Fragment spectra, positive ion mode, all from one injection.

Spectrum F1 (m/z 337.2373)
135.0803 : 100 (C9H11O+),
107.0858 : 45 (C8H11+),
147.1167 : 41 (C11H15+),
121.1010 : 37,
109.1012 : 36 (C8H13+),
95.0858 : 35 (C7H11+),
135.1168 : 29,
337.2366 : 29 (precursor),
149.0957 : 29 (C10H13O+),
93.0701 : 25 (C7H9+),
119.0856 : 25 (C9H11+),
81.0702 : 24 (C6H9+),
123.1166 : 23,
133.1012 : 22,
161.1326 : 20 (C12H17+),
145.1008 : 19 (C11H13+),
153.0906 : 18 (C9H13O2+),
137.0960 : 17 (C9H13O+),
105.0701 : 16 (C8H9+),
139.0753 : 16 (C8H11O2+),
283.2040 : 16,
159.1167 : 14 (C12H15+),
111.0805 : 14 (C7H11O+),
123.0805 : 13 (C8H11O+),
69.0703 : 12 (C5H9+),
67.0546 : 11 (C5H7+),
149.1320 : 11 (C11H17+),
131.0855 : 11 (C10H11+),
171.1167 : 11 (C13H15+),
175.1114 : 10 (C12H15O+),
165.1271 : 10 (C11H17O+),
151.0751 : 10 (C9H11O2+),
161.0956 : 10 (C11H13O+),
163.1116 : 10 (C11H15O+),
301.2156 : 10 (C20H29O2+),
151.1117 : 10 (C10H15O+)
ID: Formula only (level 4): ion C20H33O4+; adduct uncertain. tR 3.4 min.

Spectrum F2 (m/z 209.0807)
209.0805 : 100 (precursor),
163.0750 : 40 (C10H11O2+),
191.0699 : 29 (C11H11O3+),
161.0594 : 3 (C10H9O2+),
164.0784 : 2,
192.0736 : 2,
203.9378 : 2,
153.0907 : 2,
179.0701 : 2,
194.0572 : 1,
121.0645 : 1,
135.0803 : 1 (C9H11O+),
107.0856 : 1,
185.9267 : 1,
149.0595 : 1 (C9H9O2+),
133.0640 : 1 (C9H9O+)
ID: Formula C11H12O4, ion [M+H]+. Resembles 3,4-Dimethoxycinnamic acid (COc1ccc(C=CC(=O)O)cc1OC) but not peak for peak; possibly an isomer. The isomer Pyrenocine A (CC=CC(=O)c1c(OC)cc(=O)oc1C) fits about as well. tR 3.4 min.

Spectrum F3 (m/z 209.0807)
191.0700 : 100 (C11H11O3+),
163.0751 : 43 (C10H11O2+),
209.0805 : 35 (precursor),
181.0856 : 24 (C10H13O3+),
192.0735 : 7,
203.9379 : 7,
139.0751 : 5 (C8H11O2+),
164.0784 : 3,
185.9273 : 3,
135.0802 : 2 (C9H11O+)
ID: Pyrenocine A, C11H12O4, [M+H]+, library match (level 2). SMILES CC=CC(=O)c1c(OC)cc(=O)oc1C. tR 3.8 min.

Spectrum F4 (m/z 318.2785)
300.2679 : 100 (C21H34N+),
318.2784 : 94 (precursor),
301.2712 : 10,
170.1899 : 6 (C11H24N+),
226.2157 : 4 (C14H28NO+),
91.0543 : 2 (C7H7+),
134.0962 : 2 (C9H12N+)
ID: Formula C21H35NO, ion [M+H]+. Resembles Preussin (c1cccc(CC2C(O)CC(CCCCCCCCC)N2C)c1) but not peak for peak; possibly an isomer. tR 4.4 min.

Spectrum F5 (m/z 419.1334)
389.0862 : 100 (C19H17O9+),
419.1332 : 23 (precursor),
390.0894 : 12,
404.1093 : 11 (C20H20O9+•),
373.0913 : 6 (C19H17O8+),
358.1041 : 4,
403.1018 : 4 (C20H19O9+),
361.0909 : 3 (C18H17O8+),
343.0803 : 3 (C18H15O7+),
375.1073 : 3 (C19H19O8+)
ID: C21H22O9, seen as [M+H]+. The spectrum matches Gardenin A, c1(-c2cc(OC)c(OC)c(OC)c2)cc(=O)c2c(O)c(OC)c(OC)c(OC)c2o1 (MSI level 2). tR 5.0 min.

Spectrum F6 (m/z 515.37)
95.0860 : 100 (C7H11+),
121.1014 : 84,
109.1015 : 69 (C8H13+),
107.0859 : 65 (C8H11+),
177.1639 : 63,
81.0705 : 59 (C6H9+),
147.1171 : 53 (C11H15+),
135.1170 : 43,
189.1644 : 37 (C14H21+),
149.1328 : 36 (C11H17+),
93.0704 : 34 (C7H9+),
69.0706 : 30 (C5H9+),
133.1014 : 30,
175.1478 : 29 (C13H19+),
159.1164 : 27 (C12H15+),
187.1478 : 27 (C14H19+),
137.1325 : 25,
185.1320 : 25 (C14H17+),
123.1168 : 23,
119.0857 : 23 (C9H11+),
89.0603 : 23,
145.1014 : 22 (C11H13+),
67.0549 : 21 (C5H7+),
173.1327 : 21 (C13H17+),
83.0860 : 21 (C6H11+),
203.1798 : 17,
161.1326 : 17 (C12H17+),
191.1792 : 17,
201.1644 : 16 (C15H21+),
217.1589 : 14,
171.1167 : 14 (C13H15+),
127.1121 : 14,
105.0700 : 13 (C8H9+),
190.1674 : 13,
215.1802 : 13 (C16H23+),
79.0546 : 12 (C6H7+)
ID: Formula C32H50O5, ion [M+H]+. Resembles 3-O-Acetyl-16alpha-hydroxytrametenolic acid (CC(=O)OC1CCC2(C)C3=C(CCC2C1(C)C)C1(C)CC(O)C(C(CCC=C(C)C)C(=O)O)C1(C)CC3) but not peak for peak; possibly an isomer. tR 6.6 min.

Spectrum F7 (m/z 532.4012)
109.1016 : 100 (C8H13+),
95.0860 : 98 (C7H11+),
107.0858 : 66 (C8H11+),
199.1485 : 64 (C15H19+),
145.1013 : 57 (C11H13+),
159.1168 : 55 (C12H15+),
185.1329 : 49 (C14H17+),
173.1327 : 46 (C13H17+),
81.0705 : 43 (C6H9+),
119.0860 : 42 (C9H11+),
121.1013 : 41,
133.1014 : 40,
171.1171 : 39 (C13H15+),
187.1482 : 37 (C14H19+),
213.1648 : 34,
201.1640 : 32 (C15H21+),
157.1017 : 32 (C12H13+),
147.1168 : 31 (C11H15+),
93.0704 : 28 (C7H9+),
105.0703 : 26 (C8H9+),
175.1481 : 26 (C13H19+),
161.1326 : 25 (C12H17+),
69.0706 : 25 (C5H9+),
135.1168 : 24,
67.0550 : 23 (C5H7+),
189.1640 : 23,
183.1169 : 22 (C14H15+),
131.0855 : 21 (C10H11+),
123.1170 : 21,
197.1332 : 20 (C15H17+),
143.0852 : 20 (C11H11+),
419.3304 : 18,
97.1015 : 18,
149.1322 : 17 (C11H17+),
211.1484 : 16 (C16H19+),
203.1432 : 16
ID: C32H50O5, seen as [M+NH4]+. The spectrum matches Alisol B 23-acetate, CC(=O)OC(CC(C)C1=C2CC(O)C3C4(C)CCC(=O)C(C)(C)C4CCC3(C)C2(C)CC1)C1OC1(C)C (MSI level 2). tR 7.0 min.

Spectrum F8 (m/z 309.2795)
81.0705 : 100 (C6H9+),
95.0861 : 98 (C7H11+),
69.0706 : 79,
83.0862 : 74 (C6H11+),
97.1017 : 59 (C7H13+),
109.1018 : 55 (C8H13+),
67.0551 : 47,
245.2267 : 42 (C18H29+),
133.1014 : 41,
121.1015 : 41,
93.0705 : 36 (C7H9+),
57.0707 : 34,
55.0551 : 34,
123.1173 : 33,
147.1171 : 33 (C11H15+),
119.0859 : 33 (C9H11+),
135.1170 : 30,
107.0862 : 28 (C8H11+),
147.0442 : 27,
161.1325 : 23 (C12H17+),
163.1482 : 22 (C12H19+),
149.1329 : 22 (C11H17+),
263.2376 : 19 (C18H31O+),
111.1172 : 18 (C8H15+),
71.0863 : 18,
91.0549 : 17 (C7H7+),
97.0652 : 17 (C6H9O+),
105.0707 : 16 (C8H9+),
137.1328 : 14 (C10H17+),
175.1485 : 14,
111.0810 : 13 (C7H11O+),
79.0549 : 11 (C6H7+),
189.1641 : 10,
83.0498 : 9 (C5H7O+),
125.0965 : 8 (C8H13O+),
165.1637 : 8 (C12H21+)
ID: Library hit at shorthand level: FA 18:2 ethyl ester | C20H36O2 | [M+H]+. tR 7.3 min.

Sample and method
Sample origin: Euphorbiaceae
Instrument: Q-Exactive Plus
Preparation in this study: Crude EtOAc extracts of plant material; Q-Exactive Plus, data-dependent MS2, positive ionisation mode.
Run details: method: Q-Exactive Plus, ddMS2, positive mode; setting: New Caledonia; extract: ethyl acetate; material: plant crude extract
Dataset: New Caledonian Euphorbiaceae part1
